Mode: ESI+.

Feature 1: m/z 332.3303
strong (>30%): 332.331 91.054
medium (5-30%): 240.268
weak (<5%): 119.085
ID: Benzyl-dimethyl-tetradecylammonium, CCCCCCCCCCCCCC[N+](C)(C)Cc1ccccc1 or a close isomer (C23H42N, [M]+). Likely class: Benzene and substituted derivatives. Confidence 0.99. RT = 333 s.
Annotated peaks: 91.054 C7H7+; 119.085 C9H11+; 240.268 C16H34N+ (C7H8 lost); 332.331 C23H42N+ precursor
Chance of each structure for C23H42N [M]+: Benzyl-dimethyl-tetradecylammonium, CCCCCCCCCCCCCC[N+](C)(C)Cc1ccccc1, p=0.99; other, p=0.01

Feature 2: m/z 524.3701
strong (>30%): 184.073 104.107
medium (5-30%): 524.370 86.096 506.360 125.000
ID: Fragments are those of a lysophosphatidylcholine. Mass fits LPC 18:0, C26H54NO7P, as [M+H]+. RT = 334 s.
Annotated peaks: 86.096 C5H12N+; 104.107 C5H14NO+; 125.000 C2H6O4P+; 184.073 C5H15NO4P+; 506.360 C26H53NO6P+ (H2O lost); 524.370 C26H55NO7P+ precursor

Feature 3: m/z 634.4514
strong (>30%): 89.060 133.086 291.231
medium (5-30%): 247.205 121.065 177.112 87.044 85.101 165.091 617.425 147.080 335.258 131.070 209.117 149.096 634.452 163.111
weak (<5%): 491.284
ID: C33H60O10, seen as [M+NH4]+. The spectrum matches Nonoxynol-9, CCCCCCCCCc1ccc(OCCOCCOCCOCCOCCOCCOCCOCCOCCO)cc1 (MSI level 2). Compound class: Benzenoids > Phenol ethers. RT = 334 s.
Annotated peaks: 85.101 C6H13+ (piece *CCCCCC); 87.044 C4H7O2+; 89.060 C4H9O2+ (piece *CCOCCO); 121.065 C8H9O+; 131.070 C6H11O3+; 133.086 C6H13O3+ (piece *CCOCCOCCO); 147.080 C10H11O+; 149.096 C10H13O+; 163.111 C11H15O+; 165.091 C10H13O2+; 177.112 C8H17O4+ (piece *CCOCCOCCOCCO); 209.117 C12H17O3+; 247.205 C17H27O+ (piece *CCOc1ccc(CCCCCCCCC)cc1); 291.231 C19H31O2+ (piece *CCOCCOc1ccc(CCCCCCCCC)cc1); 335.258 C21H35O3+ (piece *CCOCCOCCOc1ccc(CCCCCCCCC)cc1); 491.284 C24H43O10+ (piece *c1ccc(OCCOCCOCCOCCOCCOCCOCCOCCOCCO)cc1); 617.425 C33H61O10+ (NH3 lost); 634.452 C33H64NO10+ precursor

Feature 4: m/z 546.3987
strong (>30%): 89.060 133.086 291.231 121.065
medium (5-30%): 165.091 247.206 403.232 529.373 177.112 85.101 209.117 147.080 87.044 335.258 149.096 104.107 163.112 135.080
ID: Composition C29H56NO8+; not identified further. Likely class: Benzene and substituted derivatives. Confidence 1.00. RT = 336 s.
Annotated peaks: 85.101 C6H13+; 87.044 C4H7O2+; 121.065 C8H9O+; 135.080 C9H11O+; 147.080 C10H11O+; 149.096 C10H13O+; 163.112 C11H15O+; 165.091 C10H13O2+; 209.117 C12H17O3+; 247.206 C17H27O+; 291.231 C19H31O2+; 403.232 C20H35O8+; 529.373 C29H53O8+ (NH3 lost)

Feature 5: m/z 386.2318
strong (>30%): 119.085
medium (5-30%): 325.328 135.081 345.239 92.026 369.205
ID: Best ion formula, uncertain: C23H32NO4+. Confidence 0.83. RT = 340 s.
Annotated peaks: 119.085 C9H11+; 135.081 C9H11O+; 369.205 C23H29O4+ (NH3 lost)

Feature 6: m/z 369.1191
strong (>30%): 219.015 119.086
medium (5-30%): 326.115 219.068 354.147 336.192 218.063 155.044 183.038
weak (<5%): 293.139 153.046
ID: No annotation. RT = 340 s

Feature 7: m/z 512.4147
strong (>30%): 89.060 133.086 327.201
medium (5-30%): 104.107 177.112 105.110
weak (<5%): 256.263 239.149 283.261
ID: Composition C26H58NO8+; not identified further. Likely class: Organooxygen compounds. Confidence 0.99. RT = 341 s.
Annotated peaks: 89.060 C4H9O2+; 133.086 C6H13O3+; 177.112 C8H17O4+; 239.149 C10H23O6+; 256.263 C16H34NO+; 327.201 C14H31O8+

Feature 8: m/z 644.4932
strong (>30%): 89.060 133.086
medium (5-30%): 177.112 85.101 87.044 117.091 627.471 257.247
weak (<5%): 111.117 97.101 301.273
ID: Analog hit: Polidocanol | CCCCCCCCCCCCOCCOCCOCCOCCOCCOCCOCCOCCOCCO | [M+NH4]+ | delta +44.0262 | +C2H4O. Likely C32H66O11, observed as [M+NH4]+. The link is tentative. RT = 343 s.
Annotated peaks: 85.101 C6H13+; 87.044 C4H7O2+; 89.060 C4H9O2+; 97.101 C7H13+; 111.117 C8H15+; 117.091 C6H13O2+; 133.086 C6H13O3+; 177.112 C8H17O4+; 257.247 C16H33O2+; 301.273 C18H37O3+

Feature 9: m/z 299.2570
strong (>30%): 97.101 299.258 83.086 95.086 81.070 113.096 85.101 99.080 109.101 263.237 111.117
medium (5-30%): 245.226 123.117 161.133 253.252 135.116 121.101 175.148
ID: Composition C18H35O3+; not identified further. Confidence 1.00. RT = 343 s.
Annotated peaks: 81.070 C6H9+; 83.086 C6H11+; 85.101 C6H13+; 95.086 C7H11+; 97.101 C7H13+; 99.080 C6H11O+; 109.101 C8H13+; 111.117 C8H15+; 113.096 C7H13O+; 121.101 C9H13+; 123.117 C9H15+; 135.116 C10H15+; 161.133 C12H17+; 245.226 C18H29+ (3 H2O lost); 253.252 C17H33O+ (CH2O2 lost); 263.237 C18H31O+ (2 H2O lost); 299.258 C18H35O3+ precursor

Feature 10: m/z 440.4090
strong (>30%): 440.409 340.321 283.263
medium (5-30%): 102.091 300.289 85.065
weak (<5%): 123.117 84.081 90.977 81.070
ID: Ion C27H54NO3+, likely [M+H]+ of C27H53NO3; structure open. Likely class: Fatty Acyls. Confidence 0.97. RT = 344 s.
Annotated peaks: 84.081 C5H10N+; 85.065 C5H9O+; 102.091 C5H12NO+; 123.117 C9H15+; 283.263 C18H35O2+; 300.289 C18H38NO2+; 340.321 C21H42NO2+; 440.409 C27H54NO3+ precursor
Chance of each structure for C27H53NO3 [M+H]+: CCCCCCCCCCCCCCCC(=O)OCCN1C(C)(C)CC(O)CC1(C)C (in silico), p=0.20; other, p=0.80

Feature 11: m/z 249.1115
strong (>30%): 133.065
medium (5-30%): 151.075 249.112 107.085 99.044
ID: Composition C14H17O4+; not identified further. Confidence 1.00. RT = 346 s.
Annotated peaks: 99.044 C5H7O2+; 107.085 C8H11+; 133.065 C9H9O+; 151.075 C9H11O2+ (C5H6O2 lost); 249.112 C14H17O4+ precursor

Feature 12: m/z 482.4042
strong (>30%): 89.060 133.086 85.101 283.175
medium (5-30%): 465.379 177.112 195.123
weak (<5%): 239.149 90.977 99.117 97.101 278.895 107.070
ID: Ion C25H56NO7+, likely [M+NH4]+ of C25H52O7; structure open. Likely class: Organooxygen compounds. Confidence 0.99. RT = 349 s.
Annotated peaks: 85.101 C6H13+; 195.123 C8H19O5+; 239.149 C10H23O6+; 283.175 C12H27O7+; 465.379 C25H53O7+ (NH3 lost)
Chance of each structure for C25H52O7 [M+NH4]+: CCCCCCCCCCCCCOCCOCCOCCOCCOCCOCCO, p=0.30; CC(C)CCCCCCCCCCOCCOCCOCCOCCOCCOCCO, p=0.09; other, p=0.61

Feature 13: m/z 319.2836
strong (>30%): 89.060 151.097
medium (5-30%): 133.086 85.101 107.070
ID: [M+H]+ of Triethylene Glycol Monododecyl Ether (C18H38O4); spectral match. CCCCCCCCCCCCOCCOCCOCCO The spectrum does not place double bonds or branches. RT = 349 s.
Annotated peaks: 85.101 C6H13+; 107.070 C4H11O3+; 151.097 C6H15O4+

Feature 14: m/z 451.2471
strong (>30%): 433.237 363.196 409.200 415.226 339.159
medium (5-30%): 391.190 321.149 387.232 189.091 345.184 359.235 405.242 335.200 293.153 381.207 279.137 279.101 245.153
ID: Composition C28H35O5+; not identified further. Confidence 0.98. RT = 350 s.
Annotated peaks: 189.091 C12H13O2+; 245.153 C16H21O2+; 279.101 C18H15O3+; 279.137 C19H19O2+; 293.153 C20H21O2+; 321.149 C21H21O3+; 335.200 C23H27O2+; 339.159 C21H23O4+; 345.184 C24H25O2+; 359.235 C26H31O+ (C2H4O4 lost); 363.196 C24H27O3+ (C4H8O2 lost); 381.207 C24H29O4+ (C4H6O lost); 387.232 C27H31O2+ (CH2O2 + H2O lost); 391.190 C25H27O4+ (C3H8O lost); 405.242 C27H33O3+ (CH2O2 lost); 409.200 C25H29O5+ (C3H6 lost); 415.226 C28H31O3+ (2 H2O lost); 433.237 C28H33O4+ (H2O lost)

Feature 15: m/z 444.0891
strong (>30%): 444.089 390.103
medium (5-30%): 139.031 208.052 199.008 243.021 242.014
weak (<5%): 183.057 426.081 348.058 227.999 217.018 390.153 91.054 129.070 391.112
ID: No annotation. RT = 355 s

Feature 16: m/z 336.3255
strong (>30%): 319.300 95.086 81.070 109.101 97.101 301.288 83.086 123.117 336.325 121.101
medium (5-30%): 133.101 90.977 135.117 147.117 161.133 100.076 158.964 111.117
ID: Ion C22H42NO+, likely [M+H]+ of C22H41NO; structure open. Confidence 0.94. RT = 356 s.
Annotated peaks: 81.070 C6H9+; 83.086 C6H11+; 95.086 C7H11+; 97.101 C7H13+; 100.076 C5H10NO+; 109.101 C8H13+; 111.117 C8H15+; 121.101 C9H13+; 123.117 C9H15+; 133.101 C10H13+; 135.117 C10H15+; 147.117 C11H15+; 161.133 C12H17+; 301.288 C22H37+ (H2O + NH3 lost); 319.300 C22H39O+ (NH3 lost); 336.325 C22H42NO+ precursor

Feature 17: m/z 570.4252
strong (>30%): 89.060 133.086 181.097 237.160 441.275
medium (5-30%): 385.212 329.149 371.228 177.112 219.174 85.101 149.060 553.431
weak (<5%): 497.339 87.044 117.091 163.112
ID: C34H52N2O4, seen as [M+NH4]+; assigned to Antioxidant 1024, CC(C)(C)c1cc(CCC(=O)NNC(=O)CCc2cc(C(C)(C)C)c(O)c(C(C)(C)C)c2)cc(C(C)(C)C)c1O. Confidence 0.92. RT = 357 s.
Annotated peaks: 85.101 C6H13+; 87.044 C4H7O2+; 149.060 C9H9O2+; 181.097 C9H13N2O2+; 219.174 C15H23O+ (piece *Cc1cc(C(C)(C)C)c(O)c(C(C)(C)C)c1); 237.160 C13H21N2O2+; 329.149 C18H21N2O4+; 385.212 C22H29N2O4+; 441.275 C26H37N2O4+; 497.339 C30H45N2O4+ (C4H11N lost)
Chance of each structure for C34H52N2O4 [M+NH4]+: Antioxidant 1024, CC(C)(C)c1cc(CCC(=O)NNC(=O)CCc2cc(C(C)(C)C)c(O)c(C(C)(C)C)c2)cc(C(C)(C)C)c1O, p=0.92; other, p=0.08

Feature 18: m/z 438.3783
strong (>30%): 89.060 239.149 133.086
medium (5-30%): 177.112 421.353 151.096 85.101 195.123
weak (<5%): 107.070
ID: Ion C23H52NO6+, likely [M+NH4]+ of C23H48O6; structure open. Likely class: Organooxygen compounds. Confidence 0.98. RT = 361 s.
Annotated peaks: 85.101 C6H13+; 151.096 C6H15O4+; 195.123 C8H19O5+; 239.149 C10H23O6+; 421.353 C23H49O6+ (NH3 lost)
Chance of each structure for C23H48O6 [M+NH4]+: 2-[2-[2-[2-(2-tridecoxyethoxy)ethoxy]ethoxy]ethoxy]ethanol, CCCCCCCCCCCCCOCCOCCOCCOCCOCCO, p=0.30; other, p=0.70

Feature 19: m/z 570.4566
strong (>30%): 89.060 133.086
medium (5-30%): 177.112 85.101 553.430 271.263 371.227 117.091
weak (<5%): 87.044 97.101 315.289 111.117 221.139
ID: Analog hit: Polidocanol | CCCCCCCCCCCCOCCOCCOCCOCCOCCOCCOCCOCCOCCO | [M+NH4]+ | delta -30.0106 | -CH2O. That gives C29H60O9 ([M+NH4]+). Treat the relationship as a lead only. RT = 363 s.
Annotated peaks: 85.101 C6H13+; 87.044 C4H7O2+; 89.060 C4H9O2+; 97.101 C7H13+; 111.117 C8H15+; 117.091 C6H13O2+; 133.086 C6H13O3+; 177.112 C8H17O4+; 221.139 C10H21O5+; 271.263 C17H35O2+; 371.227 C16H35O9+; 553.430 C29H61O9+ (NH3 lost)

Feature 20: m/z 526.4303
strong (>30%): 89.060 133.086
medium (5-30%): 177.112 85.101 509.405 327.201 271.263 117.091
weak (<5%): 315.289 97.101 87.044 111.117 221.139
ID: Ion C27H60NO8+, likely [M+NH4]+ of C27H56O8; structure open. Likely class: Organooxygen compounds. Confidence 0.96. RT = 364 s.
Annotated peaks: 85.101 C6H13+; 97.101 C7H13+; 117.091 C6H13O2+; 271.263 C17H35O2+; 327.201 C14H31O8+; 509.405 C27H57O8+ (NH3 lost)
Chance of each structure for C27H56O8 [M+NH4]+: CCCCCCCCCCCCCOCCOCCOCCOCCOCCOCCOCCO, p=0.19; CCCCCCCCCCCC(C)OCCOCCOCCOCCOCCOCCOCCO (in silico), p=0.10; other, p=0.71

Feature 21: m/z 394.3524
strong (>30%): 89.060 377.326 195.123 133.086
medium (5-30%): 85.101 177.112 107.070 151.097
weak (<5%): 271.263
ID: Ion C21H48NO5+, likely [M+NH4]+ of C21H44O5; structure open. Likely class: Organooxygen compounds. Confidence 0.99. RT = 368 s.
Annotated peaks: 85.101 C6H13+; 107.070 C4H11O3+; 151.097 C6H15O4+; 195.123 C8H19O5+; 377.326 C21H45O5+ (NH3 lost)
Chance of each structure for C21H44O5 [M+NH4]+: 2-[2-[2-(2-tridecoxyethoxy)ethoxy]ethoxy]ethanol, CCCCCCCCCCCCCOCCOCCOCCOCCO, p=0.39; 2-[2-[2-[2-(11-methyldodecoxy)ethoxy]ethoxy]ethoxy]ethanol, CC(C)CCCCCCCCCCOCCOCCOCCOCCO, p=0.11; CCCCCCCCCC(C)CCOCCOCCOCCOCCO (in silico), p=0.03; other, p=0.47

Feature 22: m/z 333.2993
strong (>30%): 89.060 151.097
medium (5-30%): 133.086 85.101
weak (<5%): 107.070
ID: Composition C19H41O4+; not identified further. Likely class: Organooxygen compounds. Confidence 1.00. RT = 369 s.
Annotated peaks: 85.101 C6H13+; 107.070 C4H11O3+; 151.097 C6H15O4+

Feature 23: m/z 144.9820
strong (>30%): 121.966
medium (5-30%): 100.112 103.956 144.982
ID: Not annotated. RT = 377 s

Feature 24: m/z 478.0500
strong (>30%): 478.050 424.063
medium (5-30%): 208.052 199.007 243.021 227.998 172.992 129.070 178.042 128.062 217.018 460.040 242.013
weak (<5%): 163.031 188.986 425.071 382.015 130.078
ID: No annotation. RT = 379 s

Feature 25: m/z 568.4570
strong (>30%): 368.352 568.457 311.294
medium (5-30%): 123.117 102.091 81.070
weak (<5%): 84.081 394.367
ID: Composition C33H62NO6+; not identified further. Likely class: Fatty Acyls. Confidence 0.99. RT = 384 s.
Annotated peaks: 81.070 C6H9+; 84.081 C5H10N+; 102.091 C5H12NO+; 123.117 C9H15+; 311.294 C20H39O2+; 368.352 C23H46NO2+; 394.367 C25H48NO2+; 568.457 C33H62NO6+ precursor

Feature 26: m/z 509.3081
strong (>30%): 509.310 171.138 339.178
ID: No annotation. RT = 397 s

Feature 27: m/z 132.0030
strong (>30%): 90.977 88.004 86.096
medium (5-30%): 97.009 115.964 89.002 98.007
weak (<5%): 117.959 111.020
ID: No annotation. RT = 400 s

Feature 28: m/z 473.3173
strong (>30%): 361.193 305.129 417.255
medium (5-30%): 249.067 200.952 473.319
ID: Ion C29H46O3P+, likely [M+H]+ of C29H45O3P; structure open. Likely class: Benzene and substituted derivatives. Confidence 0.92. RT = 440 s.
Annotated peaks: 249.067 C13H14O3P+; 305.129 C17H22O3P+; 361.193 C21H30O3P+; 417.255 C25H38O3P+ (C4H8 lost); 473.319 C29H46O3P+ precursor
Chance of each structure for C29H45O3P [M+H]+: CC(C)(C)c1ccc(OP(C)(=O)Oc2ccc(C(C)(C)C)cc2C(C)(C)C)c(C(C)(C)C)c1, p=0.25; bis(2,4-ditert-butylphenyl) methyl phosphite, COP(Oc1ccc(C(C)(C)C)cc1C(C)(C)C)Oc1ccc(C(C)(C)C)cc1C(C)(C)C, p=0.14; Cc1cc(C(C)(C)C)c(OP(O)Oc2ccc(C(C)(C)C)cc2C(C)(C)C)c(C(C)(C)C)c1, p=0.11; other, p=0.50

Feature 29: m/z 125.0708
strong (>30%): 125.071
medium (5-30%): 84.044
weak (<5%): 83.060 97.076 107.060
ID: Composition C6H9N2O+; not identified further. Confidence 1.00. RT = 445 s.
Annotated peaks: 83.060 C4H7N2+ (C2H2O lost); 84.044 C4H6NO+ (C2H3N lost); 97.076 C5H9N2+ (CO lost); 125.071 C6H9N2O+ precursor

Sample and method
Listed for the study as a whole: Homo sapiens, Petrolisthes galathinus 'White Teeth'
MS platform: Q Exactive
Study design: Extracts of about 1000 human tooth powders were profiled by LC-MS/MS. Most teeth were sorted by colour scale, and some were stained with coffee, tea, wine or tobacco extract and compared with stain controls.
Sample metadata: extract: methanol-water (1:1); method: C18 reverse phase, ESI positive, Q Exactive
Project: phase2 1000 teeth
